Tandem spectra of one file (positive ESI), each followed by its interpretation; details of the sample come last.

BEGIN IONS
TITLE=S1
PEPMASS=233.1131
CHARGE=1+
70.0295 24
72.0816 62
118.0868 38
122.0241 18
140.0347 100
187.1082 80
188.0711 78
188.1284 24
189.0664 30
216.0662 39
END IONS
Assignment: Ion C9H17N2O5+, likely [M+H]+ of C9H16N2O5; structure open. Estimated probability 0.99. Retention 278 s.
Peaks:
- 187.1082 C8H15N2O3+ (loss of CH2O2)
- 140.0347 C6H6NO3+ (loss of C3H11NO2)
- 122.0241 C6H4NO2+
- 118.0868 C5H12NO2+
- 72.0816 C4H10N+
- 70.0295 C3H4NO+

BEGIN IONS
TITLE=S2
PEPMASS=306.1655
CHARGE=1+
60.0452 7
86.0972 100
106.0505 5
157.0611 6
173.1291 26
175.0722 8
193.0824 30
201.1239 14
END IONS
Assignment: Ion C12H24N3O6+, likely [M+H]+ of C12H23N3O6; structure open. Estimated probability 0.97. Retention 278 s.
Structure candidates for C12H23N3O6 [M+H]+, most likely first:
- Leu-Ser-Ser, CC(C)CC(N)C(=O)NC(CO)C(=O)NC(CO)C(=O)O 0.39
- Ile-Ser-Ser, CCC(C)C(N)C(=O)NC(CO)C(=O)NC(CO)C(=O)O 0.08
- not listed 0.53
Peaks:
- 201.1239 C9H17N2O3+
- 193.0824 C6H13N2O5+
- 175.0722 C6H11N2O4+
- 173.1291 C8H17N2O2+
- 157.0611 C6H9N2O3+
- 106.0505 C3H8NO3+
- 86.0972 C5H12N+
- 60.0452 C2H6NO+

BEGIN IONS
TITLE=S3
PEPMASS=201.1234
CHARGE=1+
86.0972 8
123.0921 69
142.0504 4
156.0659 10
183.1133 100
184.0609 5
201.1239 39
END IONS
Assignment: Composition C9H17N2O3+; not identified further. Estimated probability 1.00. Retention 281 s.
Peaks:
- 201.1239 C9H17N2O3+ precursor
- 183.1133 C9H15N2O2+ (loss of H2O)
- 156.0659 C7H10NO3+ (loss of C2H7N)
- 142.0504 C6H8NO3+ (loss of C3H9N)
- 123.0921 C7H11N2+ (loss of C2H6O3)
- 86.0972 C5H12N+

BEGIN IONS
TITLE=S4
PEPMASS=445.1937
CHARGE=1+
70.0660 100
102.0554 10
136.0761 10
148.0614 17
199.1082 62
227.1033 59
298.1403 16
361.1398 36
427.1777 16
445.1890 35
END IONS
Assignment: Ion C18H29N4O9+, likely [M+H]+ of C18H28N4O9; structure open. Class: Polypeptides. Estimated probability 0.98. Retention 281 s.
Peaks:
- 298.1403 C13H20N3O5+
- 227.1033 C10H15N2O4+
- 199.1082 C9H15N2O3+
- 148.0614 C5H10NO4+
- 136.0761 C8H10NO+
- 102.0554 C4H8NO2+
- 70.0660 C4H8N+

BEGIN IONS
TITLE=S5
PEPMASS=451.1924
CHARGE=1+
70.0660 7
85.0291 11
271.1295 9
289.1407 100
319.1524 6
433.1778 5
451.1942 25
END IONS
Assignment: Tentative composition C18H31N2O11+. Estimated probability 0.63. Retention 281 s.
Structure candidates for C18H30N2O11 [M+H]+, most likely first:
- COC1=C(N)CC(O)(COC2OC(CO)C(O)C(O)C2O)CC1=NC(C(=O)O)C(C)O 0.07
- COC1=C(N)CC(O)(COC2C(CO)OC(O)C(O)C2O)CC1=NC(C(=O)O)C(C)O 0.07
- not listed 0.86
Peaks:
- 451.1942 C18H31N2O11+ precursor
- 319.1524 C13H23N2O7+
- 289.1407 C12H21N2O6+
- 271.1295 C12H19N2O5+
- 85.0291 C4H5O2+
- 70.0660 C4H8N+

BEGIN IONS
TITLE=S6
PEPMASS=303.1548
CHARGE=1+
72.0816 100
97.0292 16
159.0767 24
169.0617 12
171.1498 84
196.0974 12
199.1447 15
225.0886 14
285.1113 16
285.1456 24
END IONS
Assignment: Tentative composition C13H23N2O6+. Another ion of the same compound would help confirm this. Estimated probability 0.83. Retention 281 s.
Peaks:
- 285.1456 C13H21N2O5+ (loss of H2O)
- 225.0886 C10H13N2O4+ (loss of C3H10O2)
- 199.1447 C10H19N2O2+
- 196.0974 C10H14NO3+
- 171.1498 C9H19N2O+
- 169.0617 C7H9N2O3+
- 159.0767 C6H11N2O3+
- 97.0292 C5H5O2+
- 72.0816 C4H10N+

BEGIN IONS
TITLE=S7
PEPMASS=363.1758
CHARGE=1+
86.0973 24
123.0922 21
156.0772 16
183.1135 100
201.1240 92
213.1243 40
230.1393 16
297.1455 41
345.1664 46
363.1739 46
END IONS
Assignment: Ion C15H27N2O8+, likely [M+H]+ of C15H26N2O8; structure open. Estimated probability 0.83. Retention 282 s.
Peaks:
- 363.1739 C15H27N2O8+ precursor
- 345.1664 C15H25N2O7+ (loss of H2O)
- 297.1455 C14H21N2O5+ (loss of CH6O3)
- 230.1393 C11H20NO4+
- 213.1243 C10H17N2O3+
- 201.1240 C9H17N2O3+
- 183.1135 C9H15N2O2+
- 123.0922 C7H11N2+
- 86.0973 C5H12N+

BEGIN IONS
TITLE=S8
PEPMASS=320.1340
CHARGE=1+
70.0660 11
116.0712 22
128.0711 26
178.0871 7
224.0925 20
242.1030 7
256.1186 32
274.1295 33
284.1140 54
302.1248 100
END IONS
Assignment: Composition C13H22NO8+; not identified further. Estimated probability 1.00. Retention 282 s.
Peaks:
- 302.1248 C13H20NO7+ (loss of H2O)
- 284.1140 C13H18NO6+ (loss of 2 H2O)
- 274.1295 C12H20NO6+ (loss of CH2O2)
- 256.1186 C12H18NO5+ (loss of CH2O2 + H2O)
- 242.1030 C11H16NO5+ (loss of C2H6O3)
- 224.0925 C11H14NO4+ (loss of C2H8O4)
- 178.0871 C10H12NO2+
- 128.0711 C6H10NO2+
- 116.0712 C5H10NO2+
- 70.0660 C4H8N+

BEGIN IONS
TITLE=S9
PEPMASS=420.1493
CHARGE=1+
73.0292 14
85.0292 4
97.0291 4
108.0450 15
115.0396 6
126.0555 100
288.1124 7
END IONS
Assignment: Level 3: related to the [M+H]+ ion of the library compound, Cc1occc(=O)c1OC1OC(COC2OCC(O)(CO)C2O)C(O)C(O)C1O, with +HN -O (-0.9840 Da). (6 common, 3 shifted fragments) Likely C17H25NO11, observed as [M+H]+. Likely change: O replaced by NH (such as acid to amide). Treat the relationship as a lead only. Retention 282 s.
Peaks:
- 126.0555 C6H8NO2+
- 115.0396 C5H7O3+
- 108.0450 C6H6NO+
- 97.0291 C5H5O2+
- 85.0292 C4H5O2+

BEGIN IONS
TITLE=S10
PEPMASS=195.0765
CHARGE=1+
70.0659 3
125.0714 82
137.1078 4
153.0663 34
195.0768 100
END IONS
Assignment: Composition C9H11N2O3+; not identified further. Estimated probability 1.00. Retention 283 s.
Peaks:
- 195.0768 C9H11N2O3+ precursor
- 153.0663 C7H9N2O2+ (loss of C2H2O)
- 125.0714 C6H9N2O+ (loss of C3H2O2)
- 70.0659 C4H8N+

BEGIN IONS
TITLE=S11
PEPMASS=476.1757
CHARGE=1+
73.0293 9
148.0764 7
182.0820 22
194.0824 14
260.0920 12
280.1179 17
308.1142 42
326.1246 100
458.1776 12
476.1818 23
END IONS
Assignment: Ion C20H30NO12+, likely [M+H]+ of C20H29NO12; structure open. Class: Carboxylic acids and derivatives. Estimated probability 0.97. Retention 283 s.
Peaks:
- 476.1818 C20H30NO12+ precursor
- 326.1246 C15H20NO7+
- 308.1142 C15H18NO6+
- 260.0920 C14H14NO4+
- 194.0824 C10H12NO3+
- 182.0820 C9H12NO3+
- 148.0764 C9H10NO+
- 73.0293 C3H5O2+

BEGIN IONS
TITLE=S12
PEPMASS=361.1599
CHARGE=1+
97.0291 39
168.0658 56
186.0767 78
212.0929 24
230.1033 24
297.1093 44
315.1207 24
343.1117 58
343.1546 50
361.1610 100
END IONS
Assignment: Composition C15H25N2O8+; not identified further. Another ion of the same compound would help confirm this. Estimated probability 0.92. Retention 283 s.
Peaks:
- 361.1610 C15H25N2O8+ precursor
- 315.1207 C13H19N2O7+ (loss of C2H6O)
- 297.1093 C13H17N2O6+ (loss of C2H8O2)
- 230.1033 C10H16NO5+
- 212.0929 C10H14NO4+
- 186.0767 C8H12NO4+
- 168.0658 C8H10NO3+
- 97.0291 C5H5O2+

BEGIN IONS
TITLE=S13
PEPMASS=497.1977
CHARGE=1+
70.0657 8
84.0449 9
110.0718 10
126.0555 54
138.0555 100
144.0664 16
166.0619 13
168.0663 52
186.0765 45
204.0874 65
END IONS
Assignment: Level 2: (NAG)(NAM)-None | C19H32N2O13 | [M+H]+ | C1(O)C(O)C(CO)OC(OC2C(CO)OC(O)C(NC(C)=O)C2OC(C)C(=O)O)C1NC(C)=O. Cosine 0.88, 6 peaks. Retention 283 s.
Peaks:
- 204.0874 C8H14NO5+ HexNAc oxonium
- 186.0765 C8H12NO4+
- 168.0663 C8H10NO3+
- 144.0664 C6H10NO3+
- 138.0555 C7H8NO2+
- 126.0555 C6H8NO2+

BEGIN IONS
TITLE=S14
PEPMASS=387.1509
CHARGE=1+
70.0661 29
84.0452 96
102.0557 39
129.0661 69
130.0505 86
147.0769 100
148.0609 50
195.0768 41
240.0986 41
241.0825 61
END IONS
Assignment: Ion C15H23N4O8+, likely [M+H]+ of C15H22N4O8; structure open. Estimated probability 0.95. Retention 284 s.
Peaks:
- 241.0825 C10H13N2O5+
- 240.0986 C10H14N3O4+
- 195.0768 C9H11N2O3+
- 148.0609 C5H10NO4+
- 147.0769 C5H11N2O3+
- 130.0505 C5H8NO3+
- 129.0661 C5H9N2O2+
- 102.0557 C4H8NO2+
- 84.0452 C4H6NO+
- 70.0661 C4H8N+

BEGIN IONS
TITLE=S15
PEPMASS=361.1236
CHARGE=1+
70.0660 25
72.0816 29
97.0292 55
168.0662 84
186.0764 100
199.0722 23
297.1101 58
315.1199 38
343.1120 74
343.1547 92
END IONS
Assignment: Composition C14H21N2O9+; not identified further. Estimated probability 0.97. Retention 284 s.
Peaks:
- 315.1199 C13H19N2O7+ (loss of CH2O2)
- 297.1101 C13H17N2O6+ (loss of CH2O2 + H2O)
- 199.0722 C8H11N2O4+
- 186.0764 C8H12NO4+
- 168.0662 C8H10NO3+
- 97.0292 C5H5O2+
- 72.0816 C4H10N+
- 70.0660 C4H8N+

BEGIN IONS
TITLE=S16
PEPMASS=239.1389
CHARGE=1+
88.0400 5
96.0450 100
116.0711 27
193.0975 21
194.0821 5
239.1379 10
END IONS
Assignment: Composition C12H19N2O3+; not identified further. Estimated probability 0.98. Retention 285 s.
Peaks:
- 239.1379 C12H19N2O3+ precursor
- 194.0821 C10H12NO3+ (loss of C2H7N)
- 193.0975 C10H13N2O2+ (loss of C2H6O)
- 116.0711 C5H10NO2+
- 96.0450 C5H6NO+
- 88.0400 C3H6NO2+

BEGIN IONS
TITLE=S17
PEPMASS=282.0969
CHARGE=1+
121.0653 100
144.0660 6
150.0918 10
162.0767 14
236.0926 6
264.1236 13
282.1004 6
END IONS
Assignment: Composition C13H16NO6+; not identified further. Estimated probability 0.98. Retention 285 s.
Peaks:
- 282.1004 C13H16NO6+ precursor
- 236.0926 C12H14NO4+ (loss of CH2O2)
- 162.0767 C6H12NO4+
- 150.0918 C9H12NO+
- 144.0660 C6H10NO3+
- 121.0653 C8H9O+

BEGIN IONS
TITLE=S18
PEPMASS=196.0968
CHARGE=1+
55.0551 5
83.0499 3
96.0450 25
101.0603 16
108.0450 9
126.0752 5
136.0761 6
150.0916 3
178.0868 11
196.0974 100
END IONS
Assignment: Composition C10H14NO3+; not identified further. Estimated probability 0.99. Retention 285 s.
Peaks:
- 196.0974 C10H14NO3+ precursor
- 178.0868 C10H12NO2+ (loss of H2O)
- 150.0916 C9H12NO+ (loss of CH2O2)
- 136.0761 C8H10NO+ (loss of C2H4O2)
- 108.0450 C6H6NO+ (loss of C4H8O2)
- 101.0603 C5H9O2+ (loss of C5H5NO)
- 96.0450 C5H6NO+
- 83.0499 C5H7O+
- 55.0551 C4H7+

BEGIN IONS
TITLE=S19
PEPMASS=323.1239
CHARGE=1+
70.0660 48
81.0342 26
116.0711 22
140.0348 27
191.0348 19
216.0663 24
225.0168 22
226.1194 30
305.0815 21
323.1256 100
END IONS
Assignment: Composition C15H19N2O6+; not identified further. Another ion of the same compound would help confirm this. Estimated probability 0.91. Retention 286 s.
Peaks:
- 323.1256 C15H19N2O6+ precursor
- 216.0663 C12H10NO3+
- 191.0348 C10H7O4+
- 140.0348 C6H6NO3+
- 116.0711 C5H10NO2+
- 81.0342 C5H5O+
- 70.0660 C4H8N+

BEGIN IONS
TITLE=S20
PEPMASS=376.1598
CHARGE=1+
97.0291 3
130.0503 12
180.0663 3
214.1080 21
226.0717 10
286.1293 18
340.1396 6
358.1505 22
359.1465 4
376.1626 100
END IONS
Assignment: Formula only (level 4): ion C16H26NO9+; adduct uncertain. Retention 286 s.
Peaks:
- 376.1626 C16H26NO9+ precursor
- 358.1505 C16H24NO8+ (loss of H2O)
- 340.1396 C16H22NO7+ (loss of 2 H2O)
- 286.1293 C13H20NO6+ (loss of C3H6O3)
- 226.0717 C10H12NO5+
- 214.1080 C10H16NO4+
- 180.0663 C9H10NO3+
- 130.0503 C5H8NO3+
- 97.0291 C5H5O2+

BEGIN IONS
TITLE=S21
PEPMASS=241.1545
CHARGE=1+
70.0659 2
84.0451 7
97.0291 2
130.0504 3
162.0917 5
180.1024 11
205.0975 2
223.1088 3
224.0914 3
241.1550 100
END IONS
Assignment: Composition C12H21N2O3+; not identified further. Estimated probability 0.98. Retention 288 s.
Peaks:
- 241.1550 C12H21N2O3+ precursor
- 180.1024 C10H14NO2+ (loss of C2H7NO)
- 162.0917 C10H12NO+ (loss of C2H9NO2)
- 130.0504 C5H8NO3+
- 97.0291 C5H5O2+
- 84.0451 C4H6NO+
- 70.0659 C4H8N+

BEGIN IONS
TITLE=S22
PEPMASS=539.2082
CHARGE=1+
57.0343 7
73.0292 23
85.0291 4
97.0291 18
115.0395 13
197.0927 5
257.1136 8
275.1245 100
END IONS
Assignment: Composition C21H35N2O14+; not identified further. Class: Carboxylic acids and derivatives. Estimated probability 0.96. Retention 288 s.
Peaks:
- 275.1245 C11H19N2O6+
- 257.1136 C11H17N2O5+
- 197.0927 C9H13N2O3+
- 115.0395 C5H7O3+
- 97.0291 C5H5O2+
- 85.0291 C4H5O2+
- 73.0292 C3H5O2+
- 57.0343 C3H5O+

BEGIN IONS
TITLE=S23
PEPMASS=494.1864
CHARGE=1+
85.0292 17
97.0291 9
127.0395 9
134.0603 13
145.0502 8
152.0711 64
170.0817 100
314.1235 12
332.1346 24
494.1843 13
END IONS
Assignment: Ion C20H32NO13+, likely [M+H]+ of C20H31NO13; structure open. Estimated probability 0.99. Retention 288 s.
Peaks:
- 494.1843 C20H32NO13+ precursor
- 332.1346 C14H22NO8+
- 170.0817 C8H12NO3+
- 152.0711 C8H10NO2+
- 145.0502 C6H9O4+
- 134.0603 C8H8NO+
- 127.0395 C6H7O3+
- 97.0291 C5H5O2+
- 85.0292 C4H5O2+

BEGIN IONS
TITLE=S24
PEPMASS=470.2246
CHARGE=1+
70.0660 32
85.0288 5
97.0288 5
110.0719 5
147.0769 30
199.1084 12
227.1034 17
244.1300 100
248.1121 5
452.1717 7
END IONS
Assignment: Composition C20H32N5O8+; not identified further. Class: Polypeptides. Estimated probability 1.00. Retention 289 s.
Peaks:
- 244.1300 C10H18N3O4+
- 227.1034 C10H15N2O4+
- 199.1084 C9H15N2O3+
- 147.0769 C5H11N2O3+
- 110.0719 C5H8N3+
- 97.0288 C5H5O2+
- 85.0288 C4H5O2+
- 70.0660 C4H8N+

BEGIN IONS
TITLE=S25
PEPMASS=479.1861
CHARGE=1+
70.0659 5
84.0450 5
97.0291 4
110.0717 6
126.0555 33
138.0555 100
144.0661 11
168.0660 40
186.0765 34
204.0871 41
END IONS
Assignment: Composition C19H31N2O12+; not identified further. Class: Organooxygen compounds. Estimated probability 1.00. Retention 289 s.
Peaks:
- 204.0871 C8H14NO5+
- 186.0765 C8H12NO4+
- 168.0660 C8H10NO3+
- 144.0661 C6H10NO3+
- 138.0555 C7H8NO2+
- 126.0555 C6H8NO2+
- 97.0291 C5H5O2+
- 84.0450 C4H6NO+
- 70.0659 C4H8N+

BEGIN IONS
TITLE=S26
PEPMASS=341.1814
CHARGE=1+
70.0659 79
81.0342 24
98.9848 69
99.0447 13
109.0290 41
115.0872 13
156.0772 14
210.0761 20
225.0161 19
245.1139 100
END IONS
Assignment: Ion C15H25N4O5+, likely [M+H]+ of C15H24N4O5; structure open. Estimated probability 0.99. Retention 289 s.
Peaks:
- 245.1139 C10H17N2O5+ (loss of C5H8N2)
- 210.0761 C10H12NO4+
- 156.0772 C6H10N3O2+
- 115.0872 C5H11N2O+
- 109.0290 C6H5O2+
- 99.0447 C5H7O2+
- 81.0342 C5H5O+
- 70.0659 C4H8N+

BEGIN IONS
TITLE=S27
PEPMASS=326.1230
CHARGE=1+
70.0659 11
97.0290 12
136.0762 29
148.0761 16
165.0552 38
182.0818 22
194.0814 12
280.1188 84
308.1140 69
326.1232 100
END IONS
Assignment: Composition C15H20NO7+; not identified further. Estimated probability 1.00. Retention 289 s.
Peaks:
- 326.1232 C15H20NO7+ precursor
- 308.1140 C15H18NO6+ (loss of H2O)
- 280.1188 C14H18NO5+ (loss of CH2O2)
- 194.0814 C10H12NO3+
- 182.0818 C9H12NO3+
- 165.0552 C9H9O3+
- 148.0761 C9H10NO+
- 136.0762 C8H10NO+
- 97.0290 C5H5O2+
- 70.0659 C4H8N+

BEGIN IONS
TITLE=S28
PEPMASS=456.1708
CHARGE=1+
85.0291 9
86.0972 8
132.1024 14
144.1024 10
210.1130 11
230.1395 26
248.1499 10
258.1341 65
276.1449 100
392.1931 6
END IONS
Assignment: Tentative composition C17H30NO13+. Another ion of the same compound would help confirm this. Estimated probability 0.58. Retention 289 s.
Peaks:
- 276.1449 C12H22NO6+
- 258.1341 C12H20NO5+
- 248.1499 C11H22NO5+
- 230.1395 C11H20NO4+
- 210.1130 C11H16NO3+
- 144.1024 C7H14NO2+
- 132.1024 C6H14NO2+
- 86.0972 C5H12N+
- 85.0291 C4H5O2+

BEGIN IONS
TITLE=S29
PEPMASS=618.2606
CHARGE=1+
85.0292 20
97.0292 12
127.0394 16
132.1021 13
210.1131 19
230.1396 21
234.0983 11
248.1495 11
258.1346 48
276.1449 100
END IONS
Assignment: Ion C24H44NO17+, likely [M+H]+ of C24H43NO17; structure open. Estimated probability 0.96. Retention 290 s.
Peaks:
- 276.1449 C12H22NO6+
- 258.1346 C12H20NO5+
- 248.1495 C11H22NO5+
- 234.0983 C9H16NO6+
- 230.1396 C11H20NO4+
- 210.1131 C11H16NO3+
- 132.1021 C6H14NO2+
- 127.0394 C6H7O3+
- 97.0292 C5H5O2+
- 85.0292 C4H5O2+

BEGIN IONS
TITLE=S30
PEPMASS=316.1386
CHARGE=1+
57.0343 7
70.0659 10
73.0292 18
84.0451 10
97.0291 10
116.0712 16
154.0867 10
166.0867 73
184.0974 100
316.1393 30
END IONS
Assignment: Formula C14H21NO7 ([M+H]+), rings plus double bonds: 5. No structure assigned. Retention 290 s.
Peaks:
- 316.1393 C14H22NO7+ precursor
- 184.0974 C9H14NO3+
- 166.0867 C9H12NO2+
- 154.0867 C8H12NO2+
- 116.0712 C5H10NO2+
- 97.0291 C5H5O2+
- 84.0451 C4H6NO+
- 73.0292 C3H5O2+
- 70.0659 C4H8N+
- 57.0343 C3H5O+

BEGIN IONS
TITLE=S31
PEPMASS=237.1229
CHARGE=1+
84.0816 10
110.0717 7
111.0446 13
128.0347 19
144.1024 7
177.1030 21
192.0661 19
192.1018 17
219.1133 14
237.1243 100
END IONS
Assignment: Composition C12H17N2O3+; not identified further. Estimated probability 0.99. Retention 291 s.
Peaks:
- 237.1243 C12H17N2O3+ precursor
- 219.1133 C12H15N2O2+ (loss of H2O)
- 192.1018 C11H14NO2+ (loss of CH3NO)
- 192.0661 C10H10NO3+ (loss of C2H7N)
- 177.1030 C10H13N2O+ (loss of C2H4O2)
- 144.1024 C7H14NO2+ (loss of C5H3NO)
- 128.0347 C5H6NO3+
- 111.0446 C6H7O2+
- 84.0816 C5H10N+

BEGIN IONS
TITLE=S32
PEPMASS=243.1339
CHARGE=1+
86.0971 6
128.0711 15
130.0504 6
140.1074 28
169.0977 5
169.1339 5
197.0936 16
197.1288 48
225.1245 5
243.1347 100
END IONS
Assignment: Ion C11H19N2O4+, likely [M+H]+ of C11H18N2O4; structure open. Class: Carboxylic acids and derivatives. Estimated probability 0.86. Retention 291 s.
Peaks:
- 243.1347 C11H19N2O4+ precursor
- 225.1245 C11H17N2O3+ (loss of H2O)
- 197.1288 C10H17N2O2+ (loss of CH2O2)
- 197.0936 C9H13N2O3+ (loss of C2H6O)
- 169.1339 C9H17N2O+ (loss of C2H2O3)
- 169.0977 C8H13N2O2+ (loss of C3H6O2)
- 140.1074 C8H14NO+
- 130.0504 C5H8NO3+
- 128.0711 C6H10NO2+
- 86.0971 C5H12N+

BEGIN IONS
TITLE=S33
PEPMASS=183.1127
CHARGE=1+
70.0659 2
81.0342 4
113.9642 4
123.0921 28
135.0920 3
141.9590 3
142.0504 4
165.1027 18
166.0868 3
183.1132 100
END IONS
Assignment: Composition C9H15N2O2+; not identified further. Estimated probability 0.95. Retention 291 s.
Peaks:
- 183.1132 C9H15N2O2+ precursor
- 166.0868 C9H12NO2+ (loss of NH3)
- 165.1027 C9H13N2O+ (loss of H2O)
- 135.0920 C8H11N2+ (loss of CH4O2)
- 123.0921 C7H11N2+ (loss of C2H4O2)
- 81.0342 C5H5O+
- 70.0659 C4H8N+

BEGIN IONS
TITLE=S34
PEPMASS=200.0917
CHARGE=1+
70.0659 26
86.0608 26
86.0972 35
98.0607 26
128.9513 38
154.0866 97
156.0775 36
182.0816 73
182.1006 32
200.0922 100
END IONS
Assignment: Composition C9H14NO4+; not identified further. Estimated probability 0.99. Retention 291 s.
Peaks:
- 200.0922 C9H14NO4+ precursor
- 182.0816 C9H12NO3+ (loss of H2O)
- 154.0866 C8H12NO2+ (loss of CH2O2)
- 98.0607 C5H8NO+
- 86.0972 C5H12N+
- 86.0608 C4H8NO+
- 70.0659 C4H8N+

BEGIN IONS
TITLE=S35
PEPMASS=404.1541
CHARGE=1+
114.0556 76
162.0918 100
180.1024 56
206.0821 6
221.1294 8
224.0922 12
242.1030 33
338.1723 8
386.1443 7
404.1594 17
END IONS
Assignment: Formula only (level 4): ion C17H26NO10+; adduct uncertain. Retention 292 s.
Peaks:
- 404.1594 C17H26NO10+ precursor
- 242.1030 C11H16NO5+
- 224.0922 C11H14NO4+
- 206.0821 C11H12NO3+
- 180.1024 C10H14NO2+
- 162.0918 C10H12NO+
- 114.0556 C5H8NO2+

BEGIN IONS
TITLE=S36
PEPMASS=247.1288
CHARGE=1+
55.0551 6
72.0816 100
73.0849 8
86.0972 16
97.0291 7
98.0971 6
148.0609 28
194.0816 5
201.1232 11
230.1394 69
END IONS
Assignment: Ion C10H19N2O5+, likely [M+H]+ of C10H18N2O5; structure open. Estimated probability 0.92. Retention 292 s.
Peaks:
- 194.0816 C10H12NO3+ (loss of 2 H2O + NH3)
- 148.0609 C5H10NO4+ (loss of C5H9NO)
- 98.0971 C6H12N+
- 97.0291 C5H5O2+
- 86.0972 C5H12N+
- 72.0816 C4H10N+
- 55.0551 C4H7+

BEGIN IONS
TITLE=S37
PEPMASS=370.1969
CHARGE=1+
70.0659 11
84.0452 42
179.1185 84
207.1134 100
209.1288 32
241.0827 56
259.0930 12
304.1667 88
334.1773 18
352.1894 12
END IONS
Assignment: Best formula C17H27N3O6 as [M+H]+; not identified further. Retention 292 s.
Peaks:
- 352.1894 C17H26N3O5+ (loss of H2O)
- 334.1773 C17H24N3O4+ (loss of 2 H2O)
- 304.1667 C16H22N3O3+ (loss of CH6O3)
- 259.0930 C10H15N2O6+
- 241.0827 C10H13N2O5+
- 209.1288 C11H17N2O2+
- 207.1134 C11H15N2O2+
- 179.1185 C10H15N2O+
- 84.0452 C4H6NO+
- 70.0659 C4H8N+

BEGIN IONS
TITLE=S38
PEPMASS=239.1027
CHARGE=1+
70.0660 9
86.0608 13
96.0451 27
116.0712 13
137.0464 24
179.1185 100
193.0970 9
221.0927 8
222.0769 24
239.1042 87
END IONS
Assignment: Composition C11H15N2O4+; not identified further. Class: Carboxylic acids and derivatives. Estimated probability 1.00. Retention 293 s.
Peaks:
- 239.1042 C11H15N2O4+ precursor
- 222.0769 C11H12NO4+ (loss of NH3)
- 221.0927 C11H13N2O3+ (loss of H2O)
- 116.0712 C5H10NO2+
- 96.0451 C5H6NO+
- 86.0608 C4H8NO+
- 70.0660 C4H8N+

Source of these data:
Source given for the study: cereal vinegar sediment (food)
MS platform: Q Exactive HF-X
Material: cereal vinegar sediment
Extract: 80% methanol
Method: positive mode, HSS T3, Q Exactive HF-X
Project: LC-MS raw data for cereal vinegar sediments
